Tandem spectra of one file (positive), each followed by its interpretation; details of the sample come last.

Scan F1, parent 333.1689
**Large** 131.0489 [C9H7O+]; 189.0538 [C11H9O3+]; 231.1019 [C14H15O3+]
**Small** 190.0542; 229.0860; 232.1021; 309.0718; 333.1710 [C19H25O5+ (precursor)]
Interpretation: Ion C19H25O5+, likely [M+H]+ of C19H24O5; structure open. Confidence 0.98. RT = 7.0 min

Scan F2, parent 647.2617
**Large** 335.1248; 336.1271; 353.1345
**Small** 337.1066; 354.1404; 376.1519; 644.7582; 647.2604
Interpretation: The ion is C38H40NaO8+. Confidence 0.97. RT = 7.1 min

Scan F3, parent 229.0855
**Large** 175.0389 [C10H7O3+ loss of C4H6]; 229.0851 [C14H13O3+ (precursor)]
**Small** 129.0684 [C10H9+]; 131.0492 [C9H7O+ loss of C5H6O2]; 147.0447 [C9H7O2+ loss of C5H6O]; 148.0479; 158.0718; 159.0429 [C10H7O2+ loss of C4H6O]; 160.0460; 171.0459; 173.0596 [C11H9O2+ loss of C3H4O]; 176.0400; 183.0775; 185.0620; 187.0372 [C11H7O3+ loss of C3H6]; 189.0544 [C11H9O3+ loss of C3H4]; 201.0533 [C12H9O3+ loss of C2H4]; 214.0614
Interpretation: Ion C14H13O3+, likely [M+H]+ of C14H12O3; structure open. Confidence 0.84. RT = 7.1 min.
Possible structures for C14H12O3 [M+H]+ (probability): Seselin, CC1(C)C=Cc2c(ccc3ccc(=O)oc23)O1 9%; angenomalin, C=C(C)C1Cc2c(ccc3ccc(=O)oc23)O1 7%; other 84%

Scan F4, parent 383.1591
**Large** 134.0592 [C8H8NO+]; 145.0657 [C10H9O+]; 152.0695 [C8H10NO2+]; 187.0759 [C12H11O2+]; 218.1165 [C13H16NO2+]; 383.1594 [C21H23N2O5+ (precursor)]
**Small** 116.0497 [C8H6N+]; 135.0640; 144.0571; 160.0853; 161.0971 [C11H13O+]; 166.0487 [C8H8NO3+]; 169.0679; 172.0747 [C11H10NO+]; 174.1248; 200.1071; 219.1176; 232.0950 [C13H14NO3+]
Interpretation: Ion C21H23N2O5+, likely [M+H]+ of C21H22N2O5; structure open. Confidence 0.92. RT = 7.1 min

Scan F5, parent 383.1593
**Large** 134.0596 [C8H8NO+]; 152.0696 [C8H10NO2+]; 187.0755 [C12H11O2+]; 218.1165 [C13H16NO2+]; 219.1226; 383.1599 [C21H23N2O5+ (precursor)]
**Small** 116.0478; 119.0470; 135.0641; 145.0647 [C10H9O+]; 153.0733; 161.0930 [C6H13N2O3+]; 166.0494 [C8H8NO3+]; 174.1275 [C12H16N+]; 218.0840; 232.0961 [C13H14NO3+]; 233.0929; 266.0666
Interpretation: Ion C21H23N2O5+, likely [M+H]+ of C21H22N2O5; structure open. Confidence 0.94. RT = 7.2 min

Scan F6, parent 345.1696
**Large** 187.0385 [C11H7O3+]; 189.0538 [C11H9O3+]; 201.0556 [C12H9O3+]; 243.1007 [C15H15O3+]; 244.1070
**Small** 131.0488 [C9H7O+]; 147.0478; 159.0429 [C10H7O2+]; 173.0594 [C11H9O2+]; 175.0391 [C10H7O3+]; 176.0714; 185.0573; 190.0600; 199.0370; 203.0658; 345.1683 [C20H25O5+ (precursor)]
Interpretation: The ion is C20H25O5+. Likely class: Coumarins and derivatives. Confidence 0.98. RT = 7.2 min

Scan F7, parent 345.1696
**Large** 189.0538 [C11H9O3+]; 243.1006 [C15H15O3+]; 244.1032; 345.1703 [C20H25O5+ (precursor)]
**Small** 131.0488 [C9H7O+]; 159.0443 [C10H7O2+]; 173.0584 [C11H9O2+]; 175.0389 [C10H7O3+]; 176.0699; 187.0376 [C11H7O3+]; 201.0545 [C12H9O3+]; 203.0731; 213.0543; 261.1076
Interpretation: The ion is C20H25O5+. Confidence 0.98. RT = 7.2 min

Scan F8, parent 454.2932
**Large** 85.1077; 213.0462; 280.2155; 313.2744 [C19H37O3+]; 339.2455; 367.1810; 368.8758; 370.8889; 386.8519; 400.1273; 410.1457; 424.4466; 434.6644; 436.2777; 454.2959 [C21H45NO7P+ (precursor)]
**Small** 109.0500 [C3H9O4+]; 155.0593; 216.0595
Interpretation: lysophosphatidylethanolamine; LPE 16:0; C21H44NO7P; [M+H]+. RT = 7.2 min

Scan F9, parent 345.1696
**Large** 173.0592 [C11H9O2+]; 189.0537 [C11H9O3+]; 192.0656; 201.0550 [C12H9O3+]; 243.1011 [C15H15O3+]; 244.1035
**Small** 128.0623; 131.0501 [C9H7O+]; 141.0719; 159.0371; 175.0410; 187.0383 [C11H7O3+]; 187.0777; 190.0580; 201.0939; 203.0662; 213.0446; 228.1222
Interpretation: Ion C20H25O5+, likely [M+H]+ of C20H24O5; structure open. Confidence 0.94. RT = 7.2 min.
Possible structures for C20H24O5 [M+H]+ (probability): C=C(C)C(COC(=O)CC(C)C)c1c(OC)ccc2ccc(=O)oc12 7%; COc1ccc2ccc(=O)oc2c1CC=C(C)COC(=O)CC(C)C 5%; other 88%

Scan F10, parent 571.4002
**Large** 121.1002 [C9H13+]; 145.1007 [C11H13+]; 147.1190; 159.1170 [C12H15+]; 171.1162 [C13H15+]; 173.1298; 199.1495 [C15H19+]; 201.1613; 215.1791 [C16H23+]; 363.2661 [C26H35O+]; 381.2791 [C26H37O2+]; 433.3162; 451.3198 [C30H43O3+]; 452.3188; 469.3328 [C30H45O4+]; 483.3470 [C31H47O4+ loss of C4H8O2]; 553.3881 [C35H53O5+ loss of H2O]; 571.3990 [C35H55O6+ (precursor)]
Interpretation: The ion is C35H55O6+. Confidence 0.99. RT = 7.3 min

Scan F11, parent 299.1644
**Large** 131.0511; 159.0427 [C10H7O2+]; 187.0385 [C11H7O3+]; 188.0417; 243.0999 [C15H15O3+ loss of C4H8]; 295.6933; 299.1623 [C19H23O3+ (precursor)]
**Small** 95.0193; 143.0907; 161.0324; 175.0378 [C10H7O3+]; 206.0268; 244.1040; 257.1656; 258.9105; 266.0672; 275.0743; 280.1087
Interpretation: Ion C19H23O3+, likely [M+H]+ of C19H22O3; structure open. Confidence 0.91. RT = 7.3 min.
Possible structures for C19H22O3 [M+H]+ (probability): 7-hydroxy-6,8-bis(3-methylbut-2-enyl)chromen-2-one, CC(C)=CCc1cc2ccc(=O)oc2c(CC=C(C)C)c1O 29%; Balsamiferone, CC(C)=CCc1cc2cc(CC=C(C)C)c(=O)oc2cc1O 9%; other 62%

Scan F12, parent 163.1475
**Large** 81.0708 [C6H9+ loss of C6H10]; 107.0846 [C8H11+ loss of C4H8]; 163.1473 [C12H19+ (precursor)]
**Small** 79.0532 [C6H7+ loss of C6H12]; 98.9772; 108.0877; 121.0998 [C9H13+ loss of C3H6]; 122.0823; 135.1181 [C10H15+ loss of C2H4]; 135.1704; 141.0517
Interpretation: The ion is C12H19+. Confidence 1.00. RT = 7.4 min

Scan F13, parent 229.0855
**Large** 175.0394 [C10H7O3+ loss of C4H6]; 229.0855 [C14H13O3+ (precursor)]
**Small** 115.0548 [C9H7+]; 131.0477 [C9H7O+ loss of C5H6O2]; 147.0424; 155.0461; 159.0439 [C10H7O2+ loss of C4H6O]; 167.0892; 173.0591 [C11H9O2+ loss of C3H4O]; 176.0425; 185.0608 [C12H9O2+ loss of C2H4O]; 187.0387 [C11H7O3+ loss of C3H6]; 189.0546 [C11H9O3+ loss of C3H4]; 200.0470; 201.0549 [C12H9O3+ loss of C2H4]; 204.9640; 213.0513; 214.0603
Interpretation: The ion is C14H13O3+. Confidence 1.00. RT = 7.6 min

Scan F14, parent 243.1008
**Large** 115.0547 [C9H7+]; 120.9238; 131.0493 [C9H7O+]; 142.0766; 175.0345; 177.0521; 185.0231; 185.0613; 187.0355; 188.0313; 188.0544; 189.0546 [C11H9O3+ loss of C4H6]; 215.0527; 231.0367; 243.1022 [C15H15O3+ (precursor)]
**Small** 143.0582; 160.0541; 182.0724
Interpretation: The ion is C15H15O3+. Confidence 0.98. RT = 7.7 min.
Possible structures (probability): Meranzin, COc1ccc2ccc(=O)oc2c1CC(O)C(C)(C)O as [M+H-2H2O]+ 9%; Auraptenol, C=C(C)C(O)Cc1c(OC)ccc2ccc(=O)oc12 as [M+H-H2O]+ 8%; other 83%

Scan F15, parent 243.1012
**Large** 131.0499 [C9H7O+]; 160.0753; 185.0629; 187.0401 [C11H7O3+ loss of C4H8]; 189.0335; 189.0541 [C11H9O3+ loss of C4H6]; 197.0620; 213.0540 [C13H9O3+ loss of C2H6]; 243.1010 [C15H15O3+ (precursor)]
**Small** 131.0313; 175.0393 [C10H7O3+ loss of C5H8]; 193.0366; 201.0556 [C12H9O3+ loss of C3H6]; 211.0325; 215.1142; 229.0728; 234.1246; 234.9135
Interpretation: The ion is C15H15O3+. Confidence 0.95. RT = 7.7 min

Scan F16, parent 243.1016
**Large** 131.0490 [C9H7O+]; 154.9387; 159.0438 [C10H7O2+ loss of C5H8O]; 172.9534; 173.0536; 188.0731; 189.0535 [C11H9O3+ loss of C4H6]; 190.0546; 190.9681; 213.0593; 243.1005 [C15H15O3+ (precursor)]
**Small** 136.9291; 141.0689 [C11H9+]; 169.0661 [C12H9O+ loss of C3H6O2]; 185.0595 [C12H9O2+ loss of C3H6O]; 187.0344; 203.1869; 208.9939
Interpretation: The ion is C15H15O3+. Likely class: Coumarins and derivatives. Confidence 0.92. RT = 7.7 min

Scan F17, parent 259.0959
**Large** 189.0567; 205.0501 [C11H9O4+ loss of C4H6]; 217.0502 [C12H9O4+ loss of C3H6]; 229.0481 [C13H9O4+ loss of C2H6]; 259.0956 [C15H15O4+ (precursor)]
**Small** 149.0605 [C9H9O2+]; 161.0601 [C10H9O2+ loss of C5H6O2]; 177.0585; 188.0526; 190.0580; 193.0545; 202.0270; 217.0874 [C13H13O3+ loss of C2H2O]; 231.1031 [C14H15O3+ loss of CO]; 241.0842 [C15H13O3+ loss of H2O]; 244.0507; 244.0719; 252.9543
Interpretation: The ion is C15H15O4+. Confidence 1.00. RT = 7.8 min

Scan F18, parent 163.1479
**Large** 81.0701 [C6H9+ loss of C6H10]; 107.0857 [C8H11+ loss of C4H8]; 163.1474 [C12H19+ (precursor)]
**Small** 77.0400; 82.0726; 83.0858; 93.0701 [C7H9+ loss of C5H10]; 95.0871; 107.0605; 108.0911; 109.0934; 119.0737; 121.1003 [C9H13+ loss of C3H6]; 122.1053; 135.1141; 151.0378
Interpretation: The ion is C12H19+. Confidence 1.00. RT = 7.9 min

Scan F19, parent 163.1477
**Large** 81.0695 [C6H9+ loss of C6H10]; 107.0851 [C8H11+ loss of C4H8]; 163.1476 [C12H19+ (precursor)]
**Small** 79.0549 [C6H7+ loss of C6H12]; 83.0841; 91.0542; 93.0706 [C7H9+ loss of C5H10]; 95.0861 [C7H11+ loss of C5H8]; 108.0894; 121.0997 [C9H13+ loss of C3H6]; 135.1228
Interpretation: The ion is C12H19+. Confidence 1.00. RT = 8.0 min

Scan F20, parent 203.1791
**Large** 95.0854 [C7H11+]; 119.0857 [C9H11+ loss of C6H12]; 147.1173 [C11H15+ loss of C4H8]; 203.1793 [C15H23+ (precursor)]
**Small** 81.0693 [C6H9+]; 105.0697 [C8H9+ loss of C7H14]; 107.0834; 109.0988; 115.0540; 121.1026; 123.1162 [C9H15+ loss of C6H8]; 133.0997 [C10H13+ loss of C5H10]; 135.1155 [C10H15+ loss of C5H8]; 148.1194; 160.1270; 161.1320 [C12H17+ loss of C3H6]; 162.1357; 175.1461
Interpretation: The ion is C15H23+. Confidence 1.00. RT = 8.0 min

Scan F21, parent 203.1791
**Large** 119.0858 [C9H11+ loss of C6H12]; 133.1005 [C10H13+ loss of C5H10]; 147.1170 [C11H15+ loss of C4H8]; 161.1315 [C12H17+ loss of C3H6]; 203.1789 [C15H23+ (precursor)]
**Small** 81.0698 [C6H9+]; 93.0697 [C7H9+]; 95.0846 [C7H11+]; 105.0693 [C8H9+ loss of C7H14]; 107.0850 [C8H11+ loss of C7H12]; 109.1002 [C8H13+ loss of C7H10]; 120.0858; 121.1014 [C9H13+ loss of C6H10]; 123.1169 [C9H15+ loss of C6H8]; 135.1138; 145.1020 [C11H13+ loss of C4H10]; 148.1192; 175.1494 [C13H19+ loss of C2H4]
Interpretation: The ion is C15H23+. Confidence 1.00. RT = 8.0 min

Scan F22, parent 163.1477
**Large** 81.0698 [C6H9+ loss of C6H10]; 107.0850 [C8H11+ loss of C4H8]; 163.1476 [C12H19+ (precursor)]
**Small** 79.0536 [C6H7+ loss of C6H12]; 82.0742; 93.0698 [C7H9+ loss of C5H10]; 95.0855 [C7H11+ loss of C5H8]; 108.0886; 121.0997 [C9H13+ loss of C3H6]; 135.1152 [C10H15+ loss of C2H4]
Interpretation: The ion is C12H19+. Confidence 1.00. RT = 8.0 min

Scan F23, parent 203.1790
**Large** 119.0852 [C9H11+ loss of C6H12]; 133.1004 [C10H13+ loss of C5H10]; 147.1163 [C11H15+ loss of C4H8]; 203.1788 [C15H23+ (precursor)]
**Small** 81.0697 [C6H9+]; 95.0849 [C7H11+]; 105.0697 [C8H9+ loss of C7H14]; 107.0853 [C8H11+ loss of C7H12]; 109.1009 [C8H13+ loss of C7H10]; 120.0876; 121.1018 [C9H13+ loss of C6H10]; 123.1163 [C9H15+ loss of C6H8]; 134.1048; 135.1163 [C10H15+ loss of C5H8]; 148.1201; 160.1207; 161.1318 [C12H17+ loss of C3H6]; 175.1478 [C13H19+ loss of C2H4]
Interpretation: The ion is C15H23+. Confidence 1.00. RT = 8.0 min

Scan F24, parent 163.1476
**Large** 81.0699 [C6H9+ loss of C6H10]; 107.0852 [C8H11+ loss of C4H8]; 163.1476 [C12H19+ (precursor)]
**Small** 79.0538 [C6H7+ loss of C6H12]; 82.0734; 83.0864; 93.0697 [C7H9+ loss of C5H10]; 95.0850 [C7H11+ loss of C5H8]; 108.0887; 121.1006 [C9H13+ loss of C3H6]; 135.1160 [C10H15+ loss of C2H4]
Interpretation: The ion is C12H19+. Confidence 1.00. RT = 8.0 min

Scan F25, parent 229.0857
**Large** 175.0380 [C10H7O3+ loss of C4H6]; 229.0852 [C14H13O3+ (precursor)]
**Small** 128.0631; 131.0491 [C9H7O+ loss of C5H6O2]; 147.0432 [C9H7O2+ loss of C5H6O]; 158.0726; 159.0444 [C10H7O2+ loss of C4H6O]; 173.0583 [C11H9O2+ loss of C3H4O]; 173.0943; 176.0439; 186.0654; 187.0393 [C11H7O3+ loss of C3H6]; 187.0746 [C12H11O2+ loss of C2H2O]; 188.0414; 189.0558 [C11H9O3+ loss of C3H4]; 200.0514; 211.0792; 213.0552 [C13H9O3+ loss of CH4]
Interpretation: The ion is C14H13O3+. Confidence 1.00. RT = 8.2 min

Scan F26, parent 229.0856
**Large** 175.0384 [C10H7O3+ loss of C4H6]; 229.0855 [C14H13O3+ (precursor)]
**Small** 131.0484 [C9H7O+ loss of C5H6O2]; 147.0434 [C9H7O2+ loss of C5H6O]; 152.0596; 155.0636; 155.0842 [C12H11+ loss of C2H2O3]; 159.0421; 165.0703 [C13H9+ loss of CH2O2 + H2O]; 173.0667; 173.0954 [C12H13O+ loss of C2O2]; 176.0417; 187.0070; 187.0385 [C11H7O3+ loss of C3H6]; 187.0755 [C12H11O2+ loss of C2H2O]; 189.0533 [C11H9O3+ loss of C3H4]; 201.0571; 214.0622
Interpretation: The ion is C14H13O3+. Confidence 1.00. RT = 8.2 min

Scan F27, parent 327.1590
**Large** 241.0481 [C14H9O4+ loss of C6H14]; 271.0961 [C16H15O4+ loss of C4H8]; 272.1009; 327.1586 [C20H23O4+ (precursor)]
**Small** 169.0614; 183.0789; 211.0716; 213.0580; 213.0910; 217.0482; 223.0741; 226.0633; 239.0708; 241.0846 [C15H13O3+ loss of C5H10O]; 243.1035; 256.0706; 311.1266
Interpretation: The ion is C20H23O4+. Confidence 1.00. RT = 8.4 min

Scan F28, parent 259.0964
**Large** 189.0543 [C11H9O3+ loss of C4H6O]; 205.0492 [C11H9O4+ loss of C4H6]; 259.0973 [C15H15O4+ (precursor)]
**Small** 122.1364; 177.0549 [C10H9O3+ loss of C5H6O]; 190.0616; 193.0877; 201.0563 [C12H9O3+ loss of C3H6O]; 202.0299; 202.0618; 203.0693 [C12H11O3+ loss of C3H4O]; 213.0918 [C14H13O2+ loss of CH2O2]; 217.0495 [C12H9O4+ loss of C3H6]; 229.0521; 230.0584; 234.9380; 243.1054; 254.9471
Interpretation: The ion is C15H15O4+. Possibly formed in the source. Confidence 1.00. RT = 8.4 min

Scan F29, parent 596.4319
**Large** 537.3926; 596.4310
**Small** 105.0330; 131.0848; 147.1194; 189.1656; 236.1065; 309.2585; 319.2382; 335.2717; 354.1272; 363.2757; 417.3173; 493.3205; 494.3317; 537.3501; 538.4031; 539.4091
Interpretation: Not annotated. RT = 8.7 min

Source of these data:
Sample origin: Citrus sinensis
Instrument: maXis 4G
Study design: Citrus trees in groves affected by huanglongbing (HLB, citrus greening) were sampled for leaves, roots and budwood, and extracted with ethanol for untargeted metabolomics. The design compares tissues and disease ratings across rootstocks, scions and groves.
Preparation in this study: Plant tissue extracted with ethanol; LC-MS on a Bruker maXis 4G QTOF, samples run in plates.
Sample: material: Roots; health: Survivor; hlb disease rating: 1.5; strain: Parson Brown; genotype: rootstock: Sour Orange
Project: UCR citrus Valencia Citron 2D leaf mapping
